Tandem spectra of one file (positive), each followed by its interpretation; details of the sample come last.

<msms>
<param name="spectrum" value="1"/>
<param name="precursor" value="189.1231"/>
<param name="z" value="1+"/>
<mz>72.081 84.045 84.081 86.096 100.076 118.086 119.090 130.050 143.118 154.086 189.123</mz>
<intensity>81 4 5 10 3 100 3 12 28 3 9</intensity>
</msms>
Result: Fragment formulas: 143.118 C7H15N2O+, 118.086 C5H12NO2+, 72.081 C4H10N+. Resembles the [M+H]+ spectrum of Gly-Val (CC(C)C(NC(=O)CN)C(=O)O, m/z 175.1077); the precursor differs by +CH2. So [M+H]+ of C8H16N2O3. Suggests one more CH2 (methylated form or homolog). The scaffold is a hypothesis. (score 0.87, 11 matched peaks). RT = 22 s

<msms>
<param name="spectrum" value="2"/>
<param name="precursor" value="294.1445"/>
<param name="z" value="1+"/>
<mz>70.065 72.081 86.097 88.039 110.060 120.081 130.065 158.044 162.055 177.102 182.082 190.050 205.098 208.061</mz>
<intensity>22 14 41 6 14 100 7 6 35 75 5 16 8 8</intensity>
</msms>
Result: Assigned ions: 177.102 C10H13N2O+, 120.081 C8H10N+, 86.097 C5H12N+. Ion C14H20N3O4+, likely [M+H]+ of C14H19N3O4; structure open. Class: Carboxylic acids and derivatives. Confidence 0.95. RT = 57 s.
Ranked candidates for C14H19N3O4 [M+H]+: Gly-Phe-Ala, CC(NC(=O)C(Cc1ccccc1)NC(=O)CN)C(=O)O (51%) | other (49%)

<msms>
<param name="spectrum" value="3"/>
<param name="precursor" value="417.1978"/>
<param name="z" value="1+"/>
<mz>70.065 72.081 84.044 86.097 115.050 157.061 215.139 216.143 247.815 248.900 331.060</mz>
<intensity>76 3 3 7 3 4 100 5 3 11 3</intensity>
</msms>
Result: Assigned ions: 215.139 C10H19N2O3+, 157.061 C6H9N2O3+, 86.097 C5H12N+, 70.065 C4H8N+. Ion C17H29N4O8+, likely [M+H]+ of C17H28N4O8; structure open. Class: Polypeptides. Confidence 0.97. RT = 35 s.
Ranked candidates for C17H28N4O8 [M+H]+: CC(C)C(NC(=O)C1CCCN1C(=O)C(CO)NC(=O)C(N)CC(=O)O)C(=O)O (in silico) (8%) | CC(C)C(NC(=O)C1CCCN1C(=O)C(CC(=O)O)NC(=O)C(N)CO)C(=O)O (in silico) (7%) | other (85%)

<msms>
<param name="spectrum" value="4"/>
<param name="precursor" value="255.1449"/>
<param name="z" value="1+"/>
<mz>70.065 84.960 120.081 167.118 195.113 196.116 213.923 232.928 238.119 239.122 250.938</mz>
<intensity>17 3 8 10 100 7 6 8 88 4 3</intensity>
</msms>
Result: Fragments: 238.119 C11H16N3O3+, 195.113 C10H15N2O2+. Ion C11H19N4O3+, likely [M+H]+ of C11H18N4O3; structure open. Confidence 0.79. RT = 30 s.
Ranked candidates for C11H18N4O3 [M+H]+: NC(=O)NCCCC1NC(=O)C2CCCN2C1=O (in silico) (20%) | other (80%)

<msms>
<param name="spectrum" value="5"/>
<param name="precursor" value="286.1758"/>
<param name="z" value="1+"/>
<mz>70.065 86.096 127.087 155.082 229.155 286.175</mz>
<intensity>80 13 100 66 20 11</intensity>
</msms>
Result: Peaks explained: 229.155 C11H21N2O3+, 155.082 C7H11N2O2+, 127.087 C6H11N2O+, 86.096 C5H12N+, 70.065 C4H8N+. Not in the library, but it fragments like diprotin A (CCC(C)C(N)C(=O)N1CCCC1C(=O)NC(C(=O)O)C(C)CC) offset by -56.0626 = -C4H8. Formula C13H23N3O4, [M+H]+. Treat the relationship as a lead only. RT = 55 s

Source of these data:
Organism or sample type: Mus musculus
MS platform: Q Exactive
Study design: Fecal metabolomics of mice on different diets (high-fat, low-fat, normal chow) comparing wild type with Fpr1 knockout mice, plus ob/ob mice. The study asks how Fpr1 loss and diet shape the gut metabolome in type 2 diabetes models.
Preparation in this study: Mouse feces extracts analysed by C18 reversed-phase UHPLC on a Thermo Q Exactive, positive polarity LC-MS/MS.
Material: feces
Medium: high-fat diet
Genotype: Fpr1 knockout
Data set: SEED - Fpr1
